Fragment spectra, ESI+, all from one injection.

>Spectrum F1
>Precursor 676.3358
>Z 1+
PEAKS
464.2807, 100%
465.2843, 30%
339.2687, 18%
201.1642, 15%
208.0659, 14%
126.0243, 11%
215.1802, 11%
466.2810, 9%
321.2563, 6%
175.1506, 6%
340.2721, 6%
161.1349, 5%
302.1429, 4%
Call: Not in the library, but it fragments like a known compound (CC(CCC(=O)O)C1CCC2C3CCC4CC(OC5OC(C(=O)O)C(O)C(O)C5O)CCC4(C)C3CC(O)C12C) offset by +107.0041 = +C2H5NO2S. 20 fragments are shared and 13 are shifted. Ion C32H54NO12S+, neutral C32H53NO12S. Most simply taurine added as an amide, position undetermined. The formula is firmer than the structure. Retention 4.3 min.
Peak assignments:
175.1506 C10H23S+
201.1642 C15H21+
215.1802 C16H23+
302.1429 C14H24NO4S+
321.2563 C24H33+
339.2687 C24H35O+

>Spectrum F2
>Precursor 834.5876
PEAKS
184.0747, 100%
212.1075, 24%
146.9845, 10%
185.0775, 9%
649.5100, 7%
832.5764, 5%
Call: Not annotated. Retention 6.9 min.

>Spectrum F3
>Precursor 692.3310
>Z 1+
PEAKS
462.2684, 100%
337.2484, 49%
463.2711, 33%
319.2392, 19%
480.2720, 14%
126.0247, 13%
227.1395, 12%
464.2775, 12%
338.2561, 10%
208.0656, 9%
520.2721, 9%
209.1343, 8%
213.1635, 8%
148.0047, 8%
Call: Level 3: related to the [M+H]+ ion of Cholic acid glucuronide, CC(CCC(=O)O)C1CCC2C3C(O)CC4CC(OC5OC(C(=O)O)C(O)C(O)C5O)CCC4(C)C3CC(O)C12C, with +C2H5NO2S (+107.0041 Da). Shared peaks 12, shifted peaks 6. So [M+H]+ of C32H53NO13S. The formula is firmer than the structure. Retention 4.0 min.
Peak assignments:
209.1343 C16H17+
213.1635 C16H21+
338.2561 C16H36NO6+

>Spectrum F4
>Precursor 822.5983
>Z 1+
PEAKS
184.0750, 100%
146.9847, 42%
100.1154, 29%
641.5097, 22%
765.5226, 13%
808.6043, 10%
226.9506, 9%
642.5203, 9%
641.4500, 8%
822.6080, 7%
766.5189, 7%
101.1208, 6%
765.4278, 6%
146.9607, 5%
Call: C47H85NO8P+; most likely C47H84NO8P as [M+H]+. No structure assigned. Likely class: Glycerophospholipids. Estimated probability 0.91. Retention 9.0 min.
Peak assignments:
146.9847 C4H4O4P+
822.6080 C47H85NO8P+ precursor

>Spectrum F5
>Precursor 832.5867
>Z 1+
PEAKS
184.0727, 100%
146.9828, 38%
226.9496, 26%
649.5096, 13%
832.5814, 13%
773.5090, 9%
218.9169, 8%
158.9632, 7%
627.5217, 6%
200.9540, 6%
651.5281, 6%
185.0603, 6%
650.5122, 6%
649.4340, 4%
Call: C48H83NO8P+; most likely C48H82NO8P as [M+H]+. No structure assigned. Likely class: Glycerophospholipids. Estimated probability 0.92. Retention 10.5 min.
Peak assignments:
185.0603 C12H9O2+
773.5090 C45H74O8P+ loss of C3H9N
832.5814 C48H83NO8P+ precursor

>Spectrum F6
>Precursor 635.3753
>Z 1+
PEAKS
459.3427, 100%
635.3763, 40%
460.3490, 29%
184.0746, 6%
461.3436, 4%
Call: C33H56NaO10+; most likely C33H56O10 as [M+Na]+. No structure assigned. Likely class: Steroids and steroid derivatives. Estimated probability 0.93. Retention 5.3 min.
Peak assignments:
459.3427 C27H48NaO4+ loss of C6H8O6
461.3436 C32H45O2+ loss of CH11NaO8
635.3763 C33H56NaO10+ precursor
Possible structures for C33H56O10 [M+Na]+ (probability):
cholestane-3,7,12,25-tetrol-3-glucuronide, CC(CCCC(C)(C)O)C1CCC2C3C(O)CC4CC(OC5OC(C(=O)O)C(O)C(O)C5O)CCC4(C)C3CC(O)C12C: 18%
CC(C)CC(CC(C)C1CCC2C3C(O)CC4CC(O)CCC4(C)C3CC(O)C12C)OC1OC(C(=O)O)C(O)C(O)C1O: 3%
other: 79%

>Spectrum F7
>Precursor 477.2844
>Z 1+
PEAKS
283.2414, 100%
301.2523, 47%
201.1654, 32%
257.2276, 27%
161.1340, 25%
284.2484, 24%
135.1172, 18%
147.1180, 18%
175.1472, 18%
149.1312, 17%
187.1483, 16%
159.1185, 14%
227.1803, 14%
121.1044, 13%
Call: Ion formula probably C27H41O7+. Estimated probability 0.72. Retention 4.9 min.
Peak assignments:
135.1172 C10H15+
147.1180 C11H15+
161.1340 C12H17+
175.1472 C13H19+
187.1483 C14H19+
201.1654 C15H21+
227.1803 C17H23+
257.2276 C19H29+
283.2414 C21H31+ loss of C6H10O7
284.2484 C21H32+•
301.2523 C21H33O+ loss of C6H8O6

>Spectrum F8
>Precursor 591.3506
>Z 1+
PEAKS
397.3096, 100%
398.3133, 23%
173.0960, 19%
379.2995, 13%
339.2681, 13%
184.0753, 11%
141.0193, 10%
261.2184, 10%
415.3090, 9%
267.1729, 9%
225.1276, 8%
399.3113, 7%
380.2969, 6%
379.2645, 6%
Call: Ion formula C33H51O9+; adduct and structure open. Estimated probability 0.90. Retention 5.3 min.
Peak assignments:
141.0193 C6H5O4+
173.0960 C12H13O+
225.1276 C16H17O+
267.1729 C19H23O+
339.2681 C24H35O+
379.2645 C26H35O2+
379.2995 C27H39O+
397.3096 C27H41O2+ loss of C6H10O7
415.3090 C23H43O6+ loss of C10H8O3

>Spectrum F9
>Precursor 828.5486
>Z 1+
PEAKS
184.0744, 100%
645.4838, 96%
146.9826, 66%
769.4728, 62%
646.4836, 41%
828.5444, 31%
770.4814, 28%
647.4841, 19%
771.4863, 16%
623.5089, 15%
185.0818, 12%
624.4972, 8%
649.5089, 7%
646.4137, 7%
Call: Ion formula C46H80NNaO8P+; adduct and structure open. Likely class: Glycerophospholipids. Estimated probability 0.98. Retention 7.1 min.
Peak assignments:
146.9826 C2H5NaO4P+
185.0818 C9H13O4+
770.4814 C43H72NaO8P+•
771.4863 C42H71NNaO8P+•
828.5444 C46H80NNaO8P+ precursor

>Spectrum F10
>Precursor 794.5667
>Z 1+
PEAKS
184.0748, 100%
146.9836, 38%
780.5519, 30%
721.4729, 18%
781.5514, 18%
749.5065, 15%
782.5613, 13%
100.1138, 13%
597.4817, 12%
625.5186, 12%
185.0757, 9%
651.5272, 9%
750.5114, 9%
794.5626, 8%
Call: Ion formula C45H81NO8P+; adduct and structure open. Likely class: Glycerophospholipids. Estimated probability 0.93. Retention 8.7 min.
Peak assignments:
146.9836 C4H4O4P+
750.5114 C42H73NO8P+ loss of C3H8
780.5519 C44H79NO8P+ loss of CH2
794.5626 C45H81NO8P+ precursor

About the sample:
Source given for the study: animalia
Acquired on: maXis
Preparation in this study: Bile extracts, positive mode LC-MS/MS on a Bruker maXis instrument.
Material: bile
Method: positive mode LC-MS/MS, maXis
Project: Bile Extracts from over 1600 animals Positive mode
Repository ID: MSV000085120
